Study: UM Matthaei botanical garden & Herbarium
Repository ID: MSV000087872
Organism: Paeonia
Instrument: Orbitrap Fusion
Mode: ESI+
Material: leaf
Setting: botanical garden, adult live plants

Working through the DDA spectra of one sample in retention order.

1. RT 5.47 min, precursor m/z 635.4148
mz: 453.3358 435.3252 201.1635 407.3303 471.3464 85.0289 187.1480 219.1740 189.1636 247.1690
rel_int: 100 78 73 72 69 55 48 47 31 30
ion: [C30H45O3+] - [C15H21+] [C29H43O+] [C30H47O4+] [C4H5O2+] [C14H19+] [C15H23O+] [C14H21+] [C16H23O2+]
-> Likely formula C36H58O9 ([M+H]+, ion C36H59O9+). Class: Prenol lipids.
Ranked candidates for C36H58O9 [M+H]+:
CC1OC(OC2C(O)CC3(C)C(CCC4(C)C3CC=C3C5CC(C)(C)CCC5(C(=O)O)CCC34C)C2(C)CO)C(O)C(O)C1O (in silico): 0.11
other: 0.89

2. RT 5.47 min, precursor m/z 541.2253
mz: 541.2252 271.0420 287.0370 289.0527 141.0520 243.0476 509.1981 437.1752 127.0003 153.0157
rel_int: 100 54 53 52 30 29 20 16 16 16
ion: [precursor] [C9H12NaO8+] [C9H12NaO9+] [C9H14NaO9+] [C5H10NaO3+] [C8H12NaO7+] - - [C3H4NaO4+] [C5H6NaO4+]
-> Likely formula C24H38O12 ([M+Na]+, ion C24H38NaO12+).

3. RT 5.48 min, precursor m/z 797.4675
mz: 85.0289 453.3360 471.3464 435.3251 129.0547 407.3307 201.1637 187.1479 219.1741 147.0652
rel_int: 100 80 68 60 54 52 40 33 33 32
ion: [C4H5O2+] [C30H45O3+] [C30H47O4+] [C30H43O2+] [C6H9O3+] [C29H43O+] [C15H21+] [C14H19+] [C15H23O+] [C6H11O4+]
-> Likely formula C42H68O14 ([M+H]+, ion C42H69O14+).

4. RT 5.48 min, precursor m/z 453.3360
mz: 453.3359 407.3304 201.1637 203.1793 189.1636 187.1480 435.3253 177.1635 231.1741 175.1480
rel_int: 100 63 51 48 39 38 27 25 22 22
ion: [precursor] [C29H43O+] [C15H21+] [C15H23+] [C14H21+] [C14H19+] [C30H43O2+] [C13H21+] [C16H23O+] [C13H19+]
-> The ion is C30H45O3+. Class: Prenol lipids.

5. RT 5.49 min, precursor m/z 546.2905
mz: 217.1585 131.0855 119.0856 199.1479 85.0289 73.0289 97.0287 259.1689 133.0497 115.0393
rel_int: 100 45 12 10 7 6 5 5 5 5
ion: [C15H21O+] [C10H11+] [C9H11+] [C15H19+] [C4H5O2+] [C3H5O2+] [C5H5O2+] [C17H23O2+] [C5H9O4+] [C5H7O3+]
-> Likely formula C26H40O11 ([M+NH4]+, ion C26H44NO11+).

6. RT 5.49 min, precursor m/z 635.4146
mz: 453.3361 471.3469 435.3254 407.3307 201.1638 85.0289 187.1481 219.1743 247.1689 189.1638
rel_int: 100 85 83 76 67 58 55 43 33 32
ion: [C30H45O3+] [C30H47O4+] - [C29H43O+] [C15H21+] [C4H5O2+] [C14H19+] [C15H23O+] [C16H23O2+] [C14H21+]
-> Likely formula C36H58O9 ([M+H]+, ion C36H59O9+). Class: Prenol lipids.
Ranked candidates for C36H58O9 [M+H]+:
CC1OC(OC2C(O)CC3(C)C(CCC4(C)C3CC=C3C5CC(C)(C)CCC5(C(=O)O)CCC34C)C2(C)CO)C(O)C(O)C1O (in silico): 0.11
other: 0.89

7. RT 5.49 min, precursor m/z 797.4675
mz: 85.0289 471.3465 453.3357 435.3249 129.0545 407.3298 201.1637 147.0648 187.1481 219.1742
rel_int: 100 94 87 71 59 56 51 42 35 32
ion: [C4H5O2+] [C30H47O4+] [C30H45O3+] [C30H43O2+] [C6H9O3+] - [C15H21+] [C6H11O4+] [C14H19+] [C15H23O+]
-> Likely formula C42H68O14 ([M+H]+, ion C42H69O14+). Class: Prenol lipids.

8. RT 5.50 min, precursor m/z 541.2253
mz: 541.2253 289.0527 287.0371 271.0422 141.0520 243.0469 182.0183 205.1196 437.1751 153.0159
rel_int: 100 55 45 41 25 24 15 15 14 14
ion: [precursor] [C9H14NaO9+] [C9H12NaO9+] [C9H12NaO8+] [C5H10NaO3+] [C8H12NaO7+] - [C11H18NaO2+] - [C5H6NaO4+]
-> Likely formula C24H38O12 ([M+Na]+, ion C24H38NaO12+).

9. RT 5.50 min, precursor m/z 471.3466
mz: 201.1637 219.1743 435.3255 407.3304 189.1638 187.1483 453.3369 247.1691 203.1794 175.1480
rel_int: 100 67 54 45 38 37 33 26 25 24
ion: [C15H21+] [C15H23O+] [C30H43O2+] [C29H43O+] [C14H21+] [C14H19+] [C30H45O3+] [C16H23O2+] [C15H23+] [C13H19+]
-> The ion is C30H47O4+. Class: Prenol lipids.

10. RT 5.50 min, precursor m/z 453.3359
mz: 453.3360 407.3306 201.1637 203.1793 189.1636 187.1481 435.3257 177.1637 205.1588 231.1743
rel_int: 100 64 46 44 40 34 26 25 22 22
ion: [precursor] [C29H43O+] [C15H21+] [C15H23+] [C14H21+] [C14H19+] [C30H43O2+] [C13H21+] [C14H21O+] [C16H23O+]
-> The ion is C30H45O3+.

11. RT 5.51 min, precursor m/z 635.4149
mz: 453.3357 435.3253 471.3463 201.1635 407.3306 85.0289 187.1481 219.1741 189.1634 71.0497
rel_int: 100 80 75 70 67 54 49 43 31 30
ion: [C30H45O3+] - [C30H47O4+] [C15H21+] [C29H43O+] [C4H5O2+] [C14H19+] [C15H23O+] [C14H21+] [C4H7O+]
-> Likely formula C36H58O9 ([M+H]+, ion C36H59O9+). Class: Prenol lipids.
Ranked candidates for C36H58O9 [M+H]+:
CC1OC(OC2C(O)CC3(C)C(CCC4(C)C3CC=C3C5CC(C)(C)CCC5(C(=O)O)CCC34C)C2(C)CO)C(O)C(O)C1O (in silico): 0.11
other: 0.89

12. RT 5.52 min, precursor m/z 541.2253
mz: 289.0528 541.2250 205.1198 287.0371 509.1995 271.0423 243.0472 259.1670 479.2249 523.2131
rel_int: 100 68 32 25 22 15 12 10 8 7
ion: [C9H14NaO9+] [precursor] [C11H18NaO2+] [C9H12NaO9+] [C23H34NaO11+] [C9H12NaO8+] [C8H12NaO7+] [C15H24NaO2+] [C23H36NaO9+] -
-> Likely formula C24H38O12 ([M+Na]+, ion C24H38NaO12+).

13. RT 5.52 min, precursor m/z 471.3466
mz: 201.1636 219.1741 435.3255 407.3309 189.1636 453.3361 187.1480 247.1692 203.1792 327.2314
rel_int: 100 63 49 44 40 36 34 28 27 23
ion: [C15H21+] [C15H23O+] [C30H43O2+] [C29H43O+] [C14H21+] [C30H45O3+] [C14H19+] [C16H23O2+] [C15H23+] [C22H31O2+]
-> The ion is C30H47O4+. Class: Prenol lipids.

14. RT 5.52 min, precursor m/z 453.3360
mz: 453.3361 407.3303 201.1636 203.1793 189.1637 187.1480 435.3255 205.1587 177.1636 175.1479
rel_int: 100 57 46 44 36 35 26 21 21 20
ion: [precursor] [C29H43O+] [C15H21+] [C15H23+] [C14H21+] [C14H19+] [C30H43O2+] [C14H21O+] [C13H21+] [C13H19+]
-> The ion is C30H45O3+.

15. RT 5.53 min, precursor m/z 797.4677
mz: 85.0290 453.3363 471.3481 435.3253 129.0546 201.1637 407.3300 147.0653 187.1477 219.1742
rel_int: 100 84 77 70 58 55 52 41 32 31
ion: [C4H5O2+] [C30H45O3+] [C30H47O4+] [C30H43O2+] [C6H9O3+] [C15H21+] [C29H43O+] [C6H11O4+] [C14H19+] [C15H23O+]
-> Likely formula C42H68O14 ([M+H]+, ion C42H69O14+). Class: Prenol lipids.

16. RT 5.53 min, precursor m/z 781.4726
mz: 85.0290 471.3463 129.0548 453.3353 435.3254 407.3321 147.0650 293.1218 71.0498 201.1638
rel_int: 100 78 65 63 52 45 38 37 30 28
ion: [C4H5O2+] [C30H47O4+] [C6H9O3+] - [C30H43O2+] [C29H43O+] [C6H11O4+] - [C4H7O+] [C15H21+]
-> Likely formula C42H68O13 ([M+H]+, ion C42H69O13+).

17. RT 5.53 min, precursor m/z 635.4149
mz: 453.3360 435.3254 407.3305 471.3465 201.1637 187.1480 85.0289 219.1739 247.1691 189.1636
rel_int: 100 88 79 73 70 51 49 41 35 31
ion: [C30H45O3+] - [C29H43O+] [C30H47O4+] [C15H21+] [C14H19+] [C4H5O2+] [C15H23O+] [C16H23O2+] [C14H21+]
-> Likely formula C36H58O9 ([M+H]+, ion C36H59O9+). Class: Prenol lipids.
Ranked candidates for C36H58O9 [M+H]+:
CC1OC(OC2C(O)CC3(C)C(CCC4(C)C3CC=C3C5CC(C)(C)CCC5(C(=O)O)CCC34C)C2(C)CO)C(O)C(O)C1O (in silico): 0.11
other: 0.89

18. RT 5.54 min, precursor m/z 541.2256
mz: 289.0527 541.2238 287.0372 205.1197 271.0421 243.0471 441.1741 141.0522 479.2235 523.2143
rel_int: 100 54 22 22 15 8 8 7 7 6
ion: [C9H14NaO9+] [precursor] [C9H12NaO9+] [C11H18NaO2+] [C9H12NaO8+] [C8H12NaO7+] [C19H30NaO10+] [C5H10NaO3+] - [C24H36NaO11+]
-> Likely formula C24H38O12 ([M+Na]+, ion C24H38NaO12+).

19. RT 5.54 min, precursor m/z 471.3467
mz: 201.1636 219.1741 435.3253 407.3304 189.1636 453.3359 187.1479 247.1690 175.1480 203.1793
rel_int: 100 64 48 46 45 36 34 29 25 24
ion: [C15H21+] [C15H23O+] [C30H43O2+] [C29H43O+] [C14H21+] [C30H45O3+] [C14H19+] [C16H23O2+] [C13H19+] [C15H23+]
-> The ion is C30H47O4+. Class: Prenol lipids.

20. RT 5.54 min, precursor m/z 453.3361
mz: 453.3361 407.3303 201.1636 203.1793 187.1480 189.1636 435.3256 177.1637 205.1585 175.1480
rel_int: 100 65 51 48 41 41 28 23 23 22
ion: [precursor] [C29H43O+] [C15H21+] [C15H23+] [C14H19+] [C14H21+] [C30H43O2+] [C13H21+] [C14H21O+] [C13H19+]
-> The ion is C30H45O3+. Class: Prenol lipids.

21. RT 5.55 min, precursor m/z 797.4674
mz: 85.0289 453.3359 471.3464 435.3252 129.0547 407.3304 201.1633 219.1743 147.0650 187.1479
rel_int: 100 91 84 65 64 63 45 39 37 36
ion: [C4H5O2+] [C30H45O3+] [C30H47O4+] [C30H43O2+] [C6H9O3+] [C29H43O+] [C15H21+] [C15H23O+] [C6H11O4+] [C14H19+]
-> Likely formula C42H68O14 ([M+H]+, ion C42H69O14+). Class: Prenol lipids.

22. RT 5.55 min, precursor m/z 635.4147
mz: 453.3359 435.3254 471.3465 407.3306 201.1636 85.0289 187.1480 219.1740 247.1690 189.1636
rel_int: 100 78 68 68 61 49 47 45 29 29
ion: [C30H45O3+] - [C30H47O4+] [C29H43O+] [C15H21+] [C4H5O2+] [C14H19+] [C15H23O+] [C16H23O2+] [C14H21+]
-> Likely formula C36H58O9 ([M+H]+, ion C36H59O9+).
Ranked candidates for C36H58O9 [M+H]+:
CC1OC(OC2C(O)CC3(C)C(CCC4(C)C3CC=C3C5CC(C)(C)CCC5(C(=O)O)CCC34C)C2(C)CO)C(O)C(O)C1O (in silico): 0.11
other: 0.89

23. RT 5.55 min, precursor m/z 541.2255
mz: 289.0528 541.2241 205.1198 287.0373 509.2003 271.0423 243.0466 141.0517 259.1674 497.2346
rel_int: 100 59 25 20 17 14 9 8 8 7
ion: [C9H14NaO9+] [precursor] [C11H18NaO2+] [C9H12NaO9+] [C23H34NaO11+] [C9H12NaO8+] - [C5H10NaO3+] [C15H24NaO2+] -
-> Likely formula C24H38O12 ([M+Na]+, ion C24H38NaO12+).

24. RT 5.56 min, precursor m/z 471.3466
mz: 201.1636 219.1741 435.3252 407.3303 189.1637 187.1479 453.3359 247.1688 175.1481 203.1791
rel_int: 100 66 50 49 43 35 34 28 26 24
ion: [C15H21+] [C15H23O+] [C30H43O2+] [C29H43O+] [C14H21+] [C14H19+] [C30H45O3+] [C16H23O2+] [C13H19+] [C15H23+]
-> The ion is C30H47O4+.

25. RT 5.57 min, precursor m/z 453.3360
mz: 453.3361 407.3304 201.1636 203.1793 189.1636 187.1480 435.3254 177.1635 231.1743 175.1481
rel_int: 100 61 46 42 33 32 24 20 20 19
ion: [precursor] [C29H43O+] [C15H21+] [C15H23+] [C14H21+] [C14H19+] [C30H43O2+] [C13H21+] [C16H23O+] [C13H19+]
-> The ion is C30H45O3+. Class: Prenol lipids.

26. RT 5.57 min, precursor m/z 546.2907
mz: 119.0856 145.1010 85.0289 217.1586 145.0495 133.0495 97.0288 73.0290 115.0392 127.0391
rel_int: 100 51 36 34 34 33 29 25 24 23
ion: [C9H11+] [C11H13+] [C4H5O2+] [C15H21O+] [C6H9O4+] [C5H9O4+] [C5H5O2+] [C3H5O2+] [C5H7O3+] [C6H7O3+]
-> Likely formula C26H40O11 ([M+NH4]+, ion C26H44NO11+).

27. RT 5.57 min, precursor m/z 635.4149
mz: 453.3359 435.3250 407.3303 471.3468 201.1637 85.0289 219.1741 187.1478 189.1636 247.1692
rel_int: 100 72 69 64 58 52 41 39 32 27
ion: [C30H45O3+] - [C29H43O+] [C30H47O4+] [C15H21+] [C4H5O2+] [C15H23O+] [C14H19+] [C14H21+] [C16H23O2+]
-> Likely formula C36H58O9 ([M+H]+, ion C36H59O9+).
Ranked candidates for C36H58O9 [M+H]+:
CC1OC(OC2C(O)CC3(C)C(CCC4(C)C3CC=C3C5CC(C)(C)CCC5(C(=O)O)CCC34C)C2(C)CO)C(O)C(O)C1O (in silico): 0.11
other: 0.89

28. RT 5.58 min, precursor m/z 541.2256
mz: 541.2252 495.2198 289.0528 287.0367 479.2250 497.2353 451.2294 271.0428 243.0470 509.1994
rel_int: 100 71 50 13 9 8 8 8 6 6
ion: [precursor] [C23H36NaO10+] [C9H14NaO9+] [C9H12NaO9+] [C23H36NaO9+] [C23H38NaO10+] [C22H36NaO8+] [C9H12NaO8+] [C8H12NaO7+] [C23H34NaO11+]
-> Likely formula C24H38O12 ([M+Na]+, ion C24H38NaO12+).

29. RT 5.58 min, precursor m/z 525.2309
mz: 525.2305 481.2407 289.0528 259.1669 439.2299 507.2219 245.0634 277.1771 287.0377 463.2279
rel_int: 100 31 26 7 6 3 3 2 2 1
ion: [precursor] [C23H38NaO9+] [C9H14NaO9+] [C15H24NaO2+] [C21H36NaO8+] [C24H36NaO10+] [C8H14NaO7+] [C15H26NaO3+] [C9H12NaO9+] -
-> Likely formula C24H38O11 ([M+Na]+, ion C24H38NaO11+).

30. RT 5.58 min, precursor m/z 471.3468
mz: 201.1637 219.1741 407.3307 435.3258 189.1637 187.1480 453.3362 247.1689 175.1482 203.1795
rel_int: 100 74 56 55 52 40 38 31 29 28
ion: [C15H21+] [C15H23O+] [C29H43O+] [C30H43O2+] [C14H21+] [C14H19+] [C30H45O3+] [C16H23O2+] [C13H19+] [C15H23+]
-> The ion is C30H47O4+. Class: Prenol lipids.
